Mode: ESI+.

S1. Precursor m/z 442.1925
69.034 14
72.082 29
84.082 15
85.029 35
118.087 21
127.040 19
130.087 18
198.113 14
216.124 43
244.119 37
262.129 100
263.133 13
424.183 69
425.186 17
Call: The ion is C17H32NO12+. Estimated probability 1.00. Retention time: 1.0 min.
Peak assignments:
  424.183 C17H30NO11+
  262.129 C11H20NO6+
  244.119 C11H18NO5+
  216.124 C10H18NO4+
  198.113 C10H16NO3+
  130.087 C6H12NO2+
  127.040 C6H7O3+
  118.087 C5H12NO2+
  85.029 C4H5O2+
  84.082 C5H10N+
  72.082 C4H10N+
  69.034 C4H5O+

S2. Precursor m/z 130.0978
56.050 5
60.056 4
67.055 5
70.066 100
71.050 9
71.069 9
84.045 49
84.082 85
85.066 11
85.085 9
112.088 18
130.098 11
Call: The ion is C5H12N3O+. Estimated probability 1.00. Retention time: 1.0 min.
Structure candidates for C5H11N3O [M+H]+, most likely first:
  4-guanidinobutanal, N=C(N)NCCCC=O: 0.17
  2-hydroxypyrrolidine-1-carboximidamide, N=C(N)N1CCCC1O: 0.04
  not listed: 0.79
Peak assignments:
  130.098 C5H12N3O+ precursor
  112.088 C5H10N3+
  84.045 C4H6NO+
  71.050 C4H7O+
  70.066 C4H8N+
  56.050 C3H6N+

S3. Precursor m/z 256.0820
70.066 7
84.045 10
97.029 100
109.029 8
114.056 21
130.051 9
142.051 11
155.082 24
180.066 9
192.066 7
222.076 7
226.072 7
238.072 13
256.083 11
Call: The ion is C11H14NO6+. Likely class: Carboxylic acids and derivatives. Estimated probability 0.99. Retention time: 1.0 min.
Peak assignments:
  256.083 C11H14NO6+ precursor
  238.072 C11H12NO5+
  226.072 C10H12NO5+
  192.066 C10H10NO3+
  180.066 C9H10NO3+
  142.051 C6H8NO3+
  130.051 C5H8NO3+
  114.056 C5H8NO2+
  109.029 C6H5O2+
  97.029 C5H5O2+
  84.045 C4H6NO+
  70.066 C4H8N+

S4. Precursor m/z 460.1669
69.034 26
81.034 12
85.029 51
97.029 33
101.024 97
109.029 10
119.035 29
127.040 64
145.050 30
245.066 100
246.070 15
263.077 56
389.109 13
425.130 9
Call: Ion C16H30NO14+, likely [M+NH4]+ of C16H26O14; structure open. Estimated probability 0.99. Retention time: 1.0 min.
Structure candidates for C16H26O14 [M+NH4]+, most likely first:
  O=C(O)CCC(=O)OCC1OC(OC2C(CO)OC(O)C(O)C2O)C(O)C(O)C1O: 0.10
  O=C(O)CCC(=O)OCC1OC(OC2(CO)OC(CO)C(O)C2O)C(O)C(O)C1O: 0.05
  not listed: 0.85
Peak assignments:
  425.130 C16H25O13+
  389.109 C16H21O11+
  263.077 C10H15O8+
  245.066 C10H13O7+
  145.050 C6H9O4+
  127.040 C6H7O3+
  119.035 C4H7O4+
  109.029 C6H5O2+
  101.024 C4H5O3+
  97.029 C5H5O2+
  85.029 C4H5O2+
  81.034 C5H5O+
  69.034 C4H5O+

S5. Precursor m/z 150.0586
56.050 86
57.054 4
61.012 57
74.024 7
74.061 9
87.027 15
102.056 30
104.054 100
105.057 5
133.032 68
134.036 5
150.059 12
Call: Neutral formula C5H11NO2S ([M+H]+); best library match Methionine, SMILES CSCCC(N)C(=O)O. (Carboxylic acids and derivatives). Retention time: 1.0 min.
Peak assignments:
  150.059 C5H12NO2S+ precursor
  133.032 C5H9O2S+
  104.054 C4H10NS+
  102.056 C4H8NO2+
  87.027 C4H7S+
  74.061 C3H8NO+
  74.024 C2H4NO2+
  61.012 C2H5S+
  56.050 C3H6N+

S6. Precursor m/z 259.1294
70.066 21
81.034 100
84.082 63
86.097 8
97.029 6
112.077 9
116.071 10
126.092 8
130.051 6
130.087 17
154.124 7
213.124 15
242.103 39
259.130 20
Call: The ion is C11H19N2O5+. Likely class: Carboxylic acids and derivatives. Estimated probability 1.00. Retention time: 1.0 min.
Structure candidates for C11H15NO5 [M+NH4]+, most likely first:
  O=C(O)CCCC(NCc1ccco1)C(=O)O: 0.20
  CC(=O)OC(C)C(NCc1ccco1)C(=O)O: 0.03
  not listed: 0.77
Peak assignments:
  259.130 C11H19N2O5+ precursor
  213.124 C10H17N2O3+
  154.124 C9H16NO+
  130.087 C6H12NO2+
  130.051 C5H8NO3+
  126.092 C7H12NO+
  116.071 C5H10NO2+
  112.077 C6H10NO+
  97.029 C5H5O2+
  86.097 C5H12N+
  84.082 C5H10N+
  81.034 C5H5O+
  70.066 C4H8N+

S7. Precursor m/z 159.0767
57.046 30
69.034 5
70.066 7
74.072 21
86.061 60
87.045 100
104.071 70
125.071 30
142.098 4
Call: The ion is C6H11N2O3+. Likely class: Carboxylic acids and derivatives. Estimated probability 0.98. Retention time: 1.0 min.
Peak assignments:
  104.071 C4H10NO2+
  87.045 C4H7O2+
  86.061 C4H8NO+
  70.066 C4H8N+
  69.034 C4H5O+
  57.046 C2H5N2+

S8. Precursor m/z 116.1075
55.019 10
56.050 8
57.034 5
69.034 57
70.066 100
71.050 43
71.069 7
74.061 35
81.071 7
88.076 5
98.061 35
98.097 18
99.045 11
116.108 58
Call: The ion is C6H14NO+. Estimated probability 1.00. Retention time: 1.0 min.
Peak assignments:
  116.108 C6H14NO+ precursor
  98.097 C6H12N+
  88.076 C4H10NO+
  81.071 C6H9+
  74.061 C3H8NO+
  71.050 C4H7O+
  70.066 C4H8N+
  57.034 C3H5O+
  56.050 C3H6N+
  55.019 C3H3O+

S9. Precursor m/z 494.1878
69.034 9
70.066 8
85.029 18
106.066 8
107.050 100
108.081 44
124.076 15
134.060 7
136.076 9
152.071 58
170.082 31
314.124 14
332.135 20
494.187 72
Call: The ion is C20H32NO13+. Estimated probability 1.00. Retention time: 1.0 min.
Peak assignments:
  494.187 C20H32NO13+ precursor
  332.135 C14H22NO8+
  170.082 C8H12NO3+
  152.071 C8H10NO2+
  136.076 C8H10NO+
  134.060 C8H8NO+
  124.076 C7H10NO+
  108.081 C7H10N+
  107.050 C7H7O+
  106.066 C7H8N+
  85.029 C4H5O2+
  70.066 C4H8N+
  69.034 C4H5O+

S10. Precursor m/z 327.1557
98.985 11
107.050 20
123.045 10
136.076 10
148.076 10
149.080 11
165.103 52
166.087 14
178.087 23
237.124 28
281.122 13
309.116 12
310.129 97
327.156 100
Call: The ion is C15H23N2O6+. Estimated probability 0.96. Retention time: 1.0 min.
Peak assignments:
  327.156 C15H23N2O6+ precursor
  310.129 C15H20NO6+
  237.124 C12H17N2O3+
  178.087 C10H12NO2+
  166.087 C9H12NO2+
  165.103 C9H13N2O+
  148.076 C9H10NO+
  136.076 C8H10NO+
  123.045 C7H7O2+
  107.050 C7H7O+

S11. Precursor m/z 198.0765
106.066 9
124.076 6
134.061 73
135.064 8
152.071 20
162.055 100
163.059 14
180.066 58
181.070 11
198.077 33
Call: The ion is C9H12NO4+. Estimated probability 1.00. Retention time: 1.0 min.
Peak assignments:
  198.077 C9H12NO4+ precursor
  180.066 C9H10NO3+
  162.055 C9H8NO2+
  152.071 C8H10NO2+
  134.061 C8H8NO+
  124.076 C7H10NO+
  106.066 C7H8N+

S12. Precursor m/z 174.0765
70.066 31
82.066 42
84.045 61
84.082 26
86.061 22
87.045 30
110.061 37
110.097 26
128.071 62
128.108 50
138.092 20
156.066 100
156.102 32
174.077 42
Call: The ion is C7H12NO4+. Estimated probability 1.00. Retention time: 1.0 min.
Peak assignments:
  174.077 C7H12NO4+ precursor
  156.066 C7H10NO3+
  128.071 C6H10NO2+
  110.061 C6H8NO+
  87.045 C4H7O2+
  86.061 C4H8NO+
  84.082 C5H10N+
  84.045 C4H6NO+
  82.066 C5H8N+
  70.066 C4H8N+

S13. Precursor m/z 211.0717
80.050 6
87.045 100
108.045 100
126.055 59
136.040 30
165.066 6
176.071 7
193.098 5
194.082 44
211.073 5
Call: Ion C9H11N2O4+, likely [M+H]+ of C9H10N2O4; structure open. Likely class: Carboxylic acids and derivatives. Estimated probability 0.84. Retention time: 1.0 min.
Peak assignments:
  211.073 C9H11N2O4+ precursor
  165.066 C8H9N2O2+
  136.040 C7H6NO2+
  126.055 C6H8NO2+
  108.045 C6H6NO+
  87.045 C4H7O2+
  80.050 C5H6N+

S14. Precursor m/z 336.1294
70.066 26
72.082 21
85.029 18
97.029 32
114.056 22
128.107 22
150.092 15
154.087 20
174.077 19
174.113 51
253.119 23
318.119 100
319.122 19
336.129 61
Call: Tentative composition C13H22NO9+. Estimated probability 0.77. Retention time: 1.1 min.
Peak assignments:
  336.129 C13H22NO9+ precursor
  318.119 C13H20NO8+
  174.113 C8H16NO3+
  174.077 C7H12NO4+
  154.087 C8H12NO2+
  150.092 C9H12NO+
  128.107 C7H14NO+
  114.056 C5H8NO2+
  97.029 C5H5O2+
  85.029 C4H5O2+
  72.082 C4H10N+
  70.066 C4H8N+

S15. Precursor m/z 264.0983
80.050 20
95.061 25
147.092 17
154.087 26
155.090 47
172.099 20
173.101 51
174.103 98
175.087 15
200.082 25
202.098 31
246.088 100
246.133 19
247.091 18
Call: Ion C12H14N3O4+, likely [M+H]+ of C12H13N3O4; structure open. Estimated probability 0.91. Retention time: 1.1 min.
Structure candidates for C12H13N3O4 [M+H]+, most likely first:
  O=Cc1ccc(CO)n1C(Cc1cnc[nH]1)C(=O)O (in silico): 0.15
  not listed: 0.85
Peak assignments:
  246.088 C12H12N3O3+
  202.098 C11H12N3O+
  200.082 C11H10N3O+
  175.087 C10H11N2O+
  174.103 C10H12N3+
  154.087 C8H12NO2+
  147.092 C9H11N2+
  95.061 C5H7N2+
  80.050 C5H6N+

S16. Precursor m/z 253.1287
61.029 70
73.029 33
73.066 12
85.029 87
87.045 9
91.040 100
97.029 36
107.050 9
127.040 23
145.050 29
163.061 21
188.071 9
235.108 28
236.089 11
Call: Ion C10H21O7+, likely [M+H]+ of C10H20O7; structure open. Estimated probability 0.99. Retention time: 1.1 min.
Peak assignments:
  163.061 C6H11O5+
  127.040 C6H7O3+
  107.050 C7H7O+
  97.029 C5H5O2+
  91.040 C3H7O3+
  87.045 C4H7O2+
  85.029 C4H5O2+
  73.066 C4H9O+
  73.029 C3H5O2+
  61.029 C2H5O2+

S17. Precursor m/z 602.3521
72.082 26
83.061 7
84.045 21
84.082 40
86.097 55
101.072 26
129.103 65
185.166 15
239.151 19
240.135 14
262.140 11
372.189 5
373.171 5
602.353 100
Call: Ion C26H48N7O9+, likely [M+H]+ of C26H47N7O9; structure open. Likely class: Carboxylic acids and derivatives. Estimated probability 1.00. Retention time: 1.1 min.
Structure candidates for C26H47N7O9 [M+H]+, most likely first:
  CCC(C)C(N)C(=O)NC(C(=O)NC(CCC(N)=O)C(=O)NC(CCCCN)C(=O)NC(CC(=O)O)C(=O)O)C(C)C (in silico): 0.12
  not listed: 0.88
Peak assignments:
  602.353 C26H48N7O9+ precursor
  372.189 C15H26N5O6+
  262.140 C10H20N3O5+
  185.166 C10H21N2O+
  129.103 C6H13N2O+
  101.072 C4H9N2O+
  86.097 C5H12N+
  84.082 C5H10N+
  84.045 C4H6NO+
  83.061 C4H7N2+
  72.082 C4H10N+

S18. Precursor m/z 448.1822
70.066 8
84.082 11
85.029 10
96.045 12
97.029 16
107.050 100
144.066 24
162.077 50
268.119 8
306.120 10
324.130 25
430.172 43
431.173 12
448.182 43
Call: The ion is C19H30NO11+. Estimated probability 1.00. Retention time: 1.1 min.
Peak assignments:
  448.182 C19H30NO11+ precursor
  430.172 C19H28NO10+
  324.130 C12H22NO9+
  306.120 C12H20NO8+
  268.119 C13H18NO5+
  162.077 C6H12NO4+
  144.066 C6H10NO3+
  107.050 C7H7O+
  97.029 C5H5O2+
  96.045 C5H6NO+
  85.029 C4H5O2+
  84.082 C5H10N+
  70.066 C4H8N+

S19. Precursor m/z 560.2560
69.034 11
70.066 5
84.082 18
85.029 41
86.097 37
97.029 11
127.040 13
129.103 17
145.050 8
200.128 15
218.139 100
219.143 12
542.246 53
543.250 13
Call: Ion C22H42NO15+, likely [M+H]+ of C22H41NO15; structure open. Likely class: Organooxygen compounds. Estimated probability 0.97. Retention time: 1.1 min.
Peak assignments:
  542.246 C22H40NO14+
  218.139 C10H20NO4+
  200.128 C10H18NO3+
  145.050 C6H9O4+
  127.040 C6H7O3+
  97.029 C5H5O2+
  86.097 C5H12N+
  85.029 C4H5O2+
  84.082 C5H10N+
  70.066 C4H8N+
  69.034 C4H5O+

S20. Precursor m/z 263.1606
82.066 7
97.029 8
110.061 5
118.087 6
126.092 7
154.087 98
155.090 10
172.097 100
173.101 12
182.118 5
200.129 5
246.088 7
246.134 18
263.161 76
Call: Ion C11H23N2O5+, likely [M+H]+ of C11H22N2O5; structure open. Estimated probability 0.85. Retention time: 1.1 min.
Peak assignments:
  263.161 C11H23N2O5+ precursor
  246.134 C11H20NO5+
  200.129 C10H18NO3+
  182.118 C10H16NO2+
  172.097 C8H14NO3+
  154.087 C8H12NO2+
  126.092 C7H12NO+
  118.087 C5H12NO2+
  110.061 C6H8NO+
  97.029 C5H5O2+
  82.066 C5H8N+

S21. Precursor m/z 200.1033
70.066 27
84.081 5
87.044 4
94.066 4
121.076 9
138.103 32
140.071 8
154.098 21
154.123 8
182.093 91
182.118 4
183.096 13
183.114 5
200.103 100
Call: The ion is C8H14N3O3+. Estimated probability 0.99. Retention time: 1.1 min.
Peak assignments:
  200.103 C8H14N3O3+ precursor
  182.093 C8H12N3O2+
  154.098 C7H12N3O+
  140.071 C7H10NO2+
  138.103 C7H12N3+
  121.076 C7H9N2+
  94.066 C6H8N+
  87.044 C4H7O2+
  84.081 C5H10N+
  70.066 C4H8N+

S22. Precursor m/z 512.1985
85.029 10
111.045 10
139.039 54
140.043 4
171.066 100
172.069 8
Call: Ion C20H34NO14+, likely [M+NH4]+ of C20H30O14; structure open. Likely class: Organooxygen compounds. Estimated probability 0.99. Retention time: 1.1 min.
Peak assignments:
  171.066 C8H11O4+
  139.039 C7H7O3+
  111.045 C6H7O2+
  85.029 C4H5O2+

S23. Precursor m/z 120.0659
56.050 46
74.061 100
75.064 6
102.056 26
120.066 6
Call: The ion is C4H10NO3+. Likely class: Carboxylic acids and derivatives. Possibly formed in the source. Estimated probability 1.00. Retention time: 1.1 min.
Peak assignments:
  120.066 C4H10NO3+ precursor
  102.056 C4H8NO2+
  74.061 C3H8NO+
  56.050 C3H6N+

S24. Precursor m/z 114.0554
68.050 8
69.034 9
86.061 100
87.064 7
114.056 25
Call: The ion is C5H8NO2+. Estimated probability 1.00. Retention time: 1.1 min.
Peak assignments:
  114.056 C5H8NO2+ precursor
  86.061 C4H8NO+
  69.034 C4H5O+
  68.050 C4H6N+

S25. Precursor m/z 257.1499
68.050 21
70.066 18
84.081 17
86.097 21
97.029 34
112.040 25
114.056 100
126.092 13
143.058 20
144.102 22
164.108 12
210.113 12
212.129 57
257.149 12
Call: Tentative composition C12H21N2O4+. Estimated probability 0.79. Retention time: 1.2 min.
Peak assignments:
  257.149 C12H21N2O4+ precursor
  212.129 C11H18NO3+
  210.113 C11H16NO3+
  164.108 C10H14NO+
  144.102 C7H14NO2+
  126.092 C7H12NO+
  114.056 C5H8NO2+
  112.040 C5H6NO2+
  97.029 C5H5O2+
  86.097 C5H12N+
  84.081 C5H10N+
  70.066 C4H8N+
  68.050 C4H6N+

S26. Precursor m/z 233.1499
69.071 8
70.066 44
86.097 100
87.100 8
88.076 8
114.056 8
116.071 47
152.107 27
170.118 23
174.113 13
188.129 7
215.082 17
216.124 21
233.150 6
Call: The ion is C10H21N2O4+. Likely class: Carboxylic acids and derivatives. Estimated probability 1.00. Retention time: 1.2 min.
Peak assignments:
  233.150 C10H21N2O4+ precursor
  216.124 C10H18NO4+
  188.129 C9H18NO3+
  174.113 C8H16NO3+
  170.118 C9H16NO2+
  152.107 C9H14NO+
  116.071 C5H10NO2+
  114.056 C5H8NO2+
  88.076 C4H10NO+
  86.097 C5H12N+
  70.066 C4H8N+
  69.071 C5H9+

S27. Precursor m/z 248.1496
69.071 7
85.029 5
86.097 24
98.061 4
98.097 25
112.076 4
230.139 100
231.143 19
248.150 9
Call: The ion is C11H22NO5+. Estimated probability 1.00. Retention time: 1.2 min.
Peak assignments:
  248.150 C11H22NO5+ precursor
  230.139 C11H20NO4+
  112.076 C6H10NO+
  98.097 C6H12N+
  98.061 C5H8NO+
  86.097 C5H12N+
  85.029 C4H5O2+
  69.071 C5H9+

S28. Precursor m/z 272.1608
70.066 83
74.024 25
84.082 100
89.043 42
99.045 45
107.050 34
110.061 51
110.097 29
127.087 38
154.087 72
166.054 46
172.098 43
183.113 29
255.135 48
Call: No confident match or formula. Retention time: 1.2 min.

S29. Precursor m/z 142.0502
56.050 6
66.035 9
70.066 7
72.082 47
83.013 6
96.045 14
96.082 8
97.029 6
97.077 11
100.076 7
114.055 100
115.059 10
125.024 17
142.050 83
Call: The ion is C6H8NO3+. Estimated probability 0.99. Retention time: 1.2 min.
Peak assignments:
  142.050 C6H8NO3+ precursor
  125.024 C6H5O3+
  114.055 C5H8NO2+
  97.029 C5H5O2+
  96.045 C5H6NO+
  83.013 C4H3O2+
  70.066 C4H8N+
  66.035 C4H4N+
  56.050 C3H6N+

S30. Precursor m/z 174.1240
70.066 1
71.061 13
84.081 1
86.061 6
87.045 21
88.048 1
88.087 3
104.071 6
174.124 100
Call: Ion C7H16N3O2+, likely [M+H]+ of C7H15N3O2; structure open. Estimated probability 0.92. Retention time: 1.2 min.
Structure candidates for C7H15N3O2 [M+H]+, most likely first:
  4-[[amino(dimethylamino)methylidene]amino]butanoic acid, CN(C)C(N)=NCCCC(=O)O: 0.13
  not listed: 0.87
Peak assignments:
  174.124 C7H16N3O2+ precursor
  104.071 C4H10NO2+
  88.087 C3H10N3+
  87.045 C4H7O2+
  86.061 C4H8NO+
  84.081 C5H10N+
  71.061 C3H7N2+
  70.066 C4H8N+

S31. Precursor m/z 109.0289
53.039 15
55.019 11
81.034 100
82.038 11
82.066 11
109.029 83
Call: The ion is C6H5O2+. Estimated probability 1.00. Retention time: 1.2 min.
Structure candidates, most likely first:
  1,4-benzoquinone, O=C1C=CC(=O)C=C1 as [M+H]+: 0.27
  5-Hydroxymethyl-2-furancarboxaldehyde, O=Cc1ccc(CO)o1 as [M+H-H2O]+: 0.10
  1,2-Benzoquinone, O=C1C=CC=CC1=O as [M+H]+: 0.06
  not listed: 0.57
Peak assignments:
  109.029 C6H5O2+ precursor
  81.034 C5H5O+
  55.019 C3H3O+
  53.039 C4H5+

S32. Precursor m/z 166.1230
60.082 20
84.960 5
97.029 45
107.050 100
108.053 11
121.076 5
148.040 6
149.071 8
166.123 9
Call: The ion is C10H16NO+. Estimated probability 1.00. Retention time: 1.3 min.
Peak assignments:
  166.123 C10H16NO+ precursor
  107.050 C7H7O+
  60.082 C3H10N+

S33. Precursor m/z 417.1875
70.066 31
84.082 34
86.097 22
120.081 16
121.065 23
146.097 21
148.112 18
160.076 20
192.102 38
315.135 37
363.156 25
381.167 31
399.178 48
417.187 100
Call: Level 4: C18H28N2O9 | [M+H]+. Retention time: 1.3 min.
Peak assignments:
  417.187 C18H29N2O9+ precursor
  399.178 C18H27N2O8+
  381.167 C18H25N2O7+
  363.156 C18H23N2O6+
  315.135 C17H19N2O4+
  192.102 C11H14NO2+
  160.076 C10H10NO+
  148.112 C10H14N+
  146.097 C10H12N+
  121.065 C8H9O+
  120.081 C8H10N+
  86.097 C5H12N+
  84.082 C5H10N+
  70.066 C4H8N+

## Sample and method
Species: Cyrtopodium glutiniferum
MS platform: Q Exactive Plus
Preparation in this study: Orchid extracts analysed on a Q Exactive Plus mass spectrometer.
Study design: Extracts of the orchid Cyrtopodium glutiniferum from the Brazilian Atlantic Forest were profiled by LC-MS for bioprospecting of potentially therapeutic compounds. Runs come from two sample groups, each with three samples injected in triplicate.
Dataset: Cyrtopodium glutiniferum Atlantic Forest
